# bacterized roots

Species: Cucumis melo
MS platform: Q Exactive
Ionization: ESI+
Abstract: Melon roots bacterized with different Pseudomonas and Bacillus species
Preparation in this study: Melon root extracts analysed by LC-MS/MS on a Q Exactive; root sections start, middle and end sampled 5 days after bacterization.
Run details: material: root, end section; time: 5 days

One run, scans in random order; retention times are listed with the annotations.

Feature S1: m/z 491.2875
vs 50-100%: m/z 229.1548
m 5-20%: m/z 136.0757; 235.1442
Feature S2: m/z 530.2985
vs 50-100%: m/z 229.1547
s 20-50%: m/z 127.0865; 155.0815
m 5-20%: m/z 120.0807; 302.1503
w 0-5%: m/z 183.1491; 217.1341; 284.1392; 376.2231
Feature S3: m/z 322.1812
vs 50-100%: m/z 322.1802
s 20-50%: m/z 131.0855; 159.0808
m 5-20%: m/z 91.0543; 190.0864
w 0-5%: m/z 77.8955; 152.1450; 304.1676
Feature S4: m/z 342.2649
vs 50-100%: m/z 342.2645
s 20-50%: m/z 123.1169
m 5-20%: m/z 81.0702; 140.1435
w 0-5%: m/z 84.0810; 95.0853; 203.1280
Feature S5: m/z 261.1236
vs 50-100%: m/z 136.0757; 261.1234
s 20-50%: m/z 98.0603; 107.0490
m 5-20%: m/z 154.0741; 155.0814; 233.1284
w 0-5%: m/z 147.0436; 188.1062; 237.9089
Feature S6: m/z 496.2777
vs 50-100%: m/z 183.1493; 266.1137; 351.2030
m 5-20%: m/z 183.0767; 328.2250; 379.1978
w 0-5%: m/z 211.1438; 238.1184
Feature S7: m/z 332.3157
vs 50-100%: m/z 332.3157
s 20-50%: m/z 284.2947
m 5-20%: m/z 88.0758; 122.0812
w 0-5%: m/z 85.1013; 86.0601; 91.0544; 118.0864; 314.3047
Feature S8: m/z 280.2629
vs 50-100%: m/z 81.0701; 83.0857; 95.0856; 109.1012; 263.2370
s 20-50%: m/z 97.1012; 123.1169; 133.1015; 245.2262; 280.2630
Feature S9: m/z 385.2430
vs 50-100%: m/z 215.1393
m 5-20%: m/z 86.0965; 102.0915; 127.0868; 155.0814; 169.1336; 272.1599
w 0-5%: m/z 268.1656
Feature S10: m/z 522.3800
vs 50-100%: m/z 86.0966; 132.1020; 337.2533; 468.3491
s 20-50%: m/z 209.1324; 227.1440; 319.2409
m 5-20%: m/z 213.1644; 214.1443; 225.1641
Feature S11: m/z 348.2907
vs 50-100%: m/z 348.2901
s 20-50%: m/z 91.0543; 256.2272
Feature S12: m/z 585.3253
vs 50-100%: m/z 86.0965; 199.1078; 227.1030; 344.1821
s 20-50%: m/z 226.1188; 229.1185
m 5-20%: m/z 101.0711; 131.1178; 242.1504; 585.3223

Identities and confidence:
S1 (491.2875): Ion formula C25H39N4O6+; adduct and structure open. RT 2.38 min.
Annotated peaks: 136.0757 C8H10NO+ | 229.1548 C11H21N2O3+ | 235.1442 C13H19N2O2+
S2 (530.2985): C27H40N5O6+; most likely C27H39N5O6 as [M+H]+. No structure assigned. RT 2.81 min.
Annotated peaks: 120.0807 C8H10N+ | 127.0865 C6H11N2O+ | 155.0815 C7H11N2O2+ | 183.1491 C10H19N2O+ | 229.1547 C11H21N2O3+ | 302.1503 C16H20N3O3+
Ranked candidates for C27H39N5O6 [M+H]+: CCC(C)C(NC(=O)C1CCCN1C(=O)C(Cc1ccccc1)NC(=O)C1CCCN1C(=O)CN)C(=O)O 49% | CC(C)CC(NC(=O)C1CCCN1C(=O)C(Cc1ccccc1)NC(=O)C1CCCN1C(=O)CN)C(=O)O 21% | something else 30%
S3 (322.1812): C21H24NO2+; most likely C21H23NO2 as [M+H]+. No structure assigned. RT 5.07 min.
Annotated peaks: 91.0543 C7H7+ | 131.0855 C10H11+ | 159.0808 C11H11O+ | 190.0864 C11H12NO2+ | 322.1802 C21H24NO2+ precursor
Ranked candidates for C21H23NO2 [M+H]+: 2-benzylidene-1-(4-morpholin-4-ylphenyl)butan-1-one, CCC(=Cc1ccccc1)C(=O)c1ccc(N2CCOCC2)cc1 12% | Cc1ccc(C=CC(=O)c2ccc(N3CCOCC3)cc2)c(C)c1 9% | something else 79%
S4 (342.2649): Ion formula C19H36NO4+; adduct and structure open. RT 3.27 min.
Annotated peaks: 81.0702 C6H9+ | 84.0810 C5H10N+ | 95.0853 C7H11+ | 123.1169 C9H15+ | 140.1435 C9H18N+ | 203.1280 C10H19O4+ | 342.2645 C19H36NO4+ precursor
S5 (261.1236): [M+H]+ of C14H16N2O3. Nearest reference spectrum cyclo(tyrosyl-prolyl), O=C1C(Cc2ccc(O)cc2)N=C(O)C2CCCN12; the fit is partial, so an isomer is as likely. RT 1.53 min.
Annotated peaks: 98.0603 C5H8NO+ | 107.0490 C7H7O+ | 136.0757 C8H10NO+ | 147.0436 C9H7O2+ | 155.0814 C7H11N2O2+ | 188.1062 C12H14NO+ | 233.1284 C13H17N2O2+ | 261.1234 C14H17N2O3+ precursor
S6 (496.2777): C23H38N5O7+; most likely C23H37N5O7 as [M+H]+. No structure assigned. Likely class: Polypeptides. RT 2.38 min.
Annotated peaks: 183.0767 C8H11N2O3+ | 183.1493 C10H19N2O+ | 211.1438 C11H19N2O2+ | 238.1184 C11H16N3O3+ | 266.1137 C12H16N3O4+ | 351.2030 C17H27N4O4+ | 379.1978 C18H27N4O5+
Ranked candidates for C23H37N5O7 [M+H]+: CCC(C)C(NC(=O)C1CCCN1C(=O)CNC(=O)C1CCC(=O)N1)C(=O)NC(C(=O)O)C(C)C (in silico) 15% | CC(C)CC(NC(=O)C1CCCN1C(=O)CNC(=O)C1CCC(=O)N1)C(=O)NC(C(=O)O)C(C)C (in silico) 4% | something else 81%
S7 (332.3157): Ion formula probably C19H42NO3+. RT 5.11 min.
Annotated peaks: 85.1013 C6H13+ | 86.0601 C4H8NO+ | 88.0758 C4H10NO+ | 91.0544 C7H7+ | 118.0864 C5H12NO2+ | 122.0812 C4H12NO3+ | 284.2947 C18H38NO+ | 314.3047 C19H40NO2+ | 332.3157 C19H42NO3+ precursor
S8 (280.2629): Ion formula C18H34NO+; adduct and structure open. RT 5.09 min.
Annotated peaks: 81.0701 C6H9+ | 83.0857 C6H11+ | 95.0856 C7H11+ | 97.1012 C7H13+ | 109.1012 C8H13+ | 123.1169 C9H15+ | 133.1015 C10H13+ | 245.2262 C18H29+ | 263.2370 C18H31O+ | 280.2630 C18H34NO+ precursor
S9 (385.2430): C18H33N4O5+; most likely C18H32N4O5 as [M+H]+. No structure assigned. RT 1.98 min.
Annotated peaks: 86.0965 C5H12N+ | 102.0915 C5H12NO+ | 127.0868 C6H11N2O+ | 155.0814 C7H11N2O2+ | 169.1336 C9H17N2O+ | 215.1393 C10H19N2O3+ | 272.1599 C12H22N3O4+
Ranked candidates for C18H32N4O5 [M+H]+: CCC(C)C(N)C(=O)NCC(=O)N1CCCC1C(=O)NC(C(=O)O)C(C)C (in silico) 11% | CC(C)CC(N)C(=O)NCC(=O)N1CCCC1C(=O)NC(C(=O)O)C(C)C (in silico) 11% | something else 78%
S10 (522.3800): [M+H]+ of C30H51NO6: Leucocholic acid, CC(C)CC(NC(=O)CCC(C)C1CCC2C3C(O)CC4CC(O)CCC4(C)C3CC(O)C12C)C(=O)O, or an isomer much like it. RT 4.49 min.
Annotated peaks: 86.0966 C5H12N+ | 132.1020 C6H14NO2+ | 209.1324 C16H17+ | 213.1644 C16H21+ | 214.1443 C11H20NO3+ | 225.1641 C17H21+ | 227.1440 C16H19O+ | 468.3491 C30H46NO3+
Ranked candidates for C30H51NO6 [M+H]+: Leucocholic acid, CC(C)CC(NC(=O)CCC(C)C1CCC2C3C(O)CC4CC(O)CCC4(C)C3CC(O)C12C)C(=O)O 8% | Ile-CA, CCC(C)C(NC(=O)CCC(C)C1CCC2C3C(O)CC4CC(O)CCC4(C)C3CC(O)C12C)C(=O)O 6% | CC(CCC(=O)NCCCCCC(=O)O)C1CCC2C3C(O)CC4CC(O)CCC4(C)C3CC(O)C12C 6% | CCC(C)C(NC(=O)CCC(C)C1CCC2C3CC(O)C4CC(O)CCC4(C)C3CC(O)C12C)C(=O)O 3% | COC(=O)C(NC(=O)CCC(C)C1CCC2C3C(O)CC4CC(O)CCC4(C)C3CC(O)C12C)C(C)C 3% | something else 74%
S11 (348.2907): C22H38NO2+; most likely C22H38NO2 as [M]+. No structure assigned. RT 4.13 min.
Annotated peaks: 91.0543 C7H7+ | 256.2272 C15H30NO2+ | 348.2901 C22H38NO2+ precursor
Ranked candidates for C22H38NO2 [M]+: C[N+](C)(CCCCCCCCCCCCC(=O)O)Cc1ccccc1 (in silico) 16% | Benzyl-(1-methoxycarbonyl-undecyl)-dimethyl-ammonium, CCCCCCCCCCC(C(=O)OC)[N+](C)(C)Cc1ccccc1 7% | something else 77%
S12 (585.3253): C26H45N6O9+; most likely C26H44N6O9 as [M+H]+. No structure assigned. RT 1.98 min.
Annotated peaks: 86.0965 C5H12N+ | 101.0711 C4H9N2O+ | 131.1178 C6H15N2O+ | 199.1078 C9H15N2O3+ | 226.1188 C10H16N3O3+ | 229.1185 C10H17N2O4+ | 242.1504 C11H20N3O3+ | 344.1821 C15H26N3O6+ | 585.3223 C26H45N6O9+ precursor
Ranked candidates for C26H44N6O9 [M+H]+: CC(C)CC(N)C(=O)NC(CCC(N)=O)C(=O)N1CCCC1C(=O)NC(CCC(=O)O)C(=O)NC(C(=O)O)C(C)C (in silico) 11% | CCC(C)C(N)C(=O)NC(CCC(N)=O)C(=O)N1CCCC1C(=O)NC(CCC(=O)O)C(=O)NC(C(=O)O)C(C)C (in silico) 7% | something else 82%
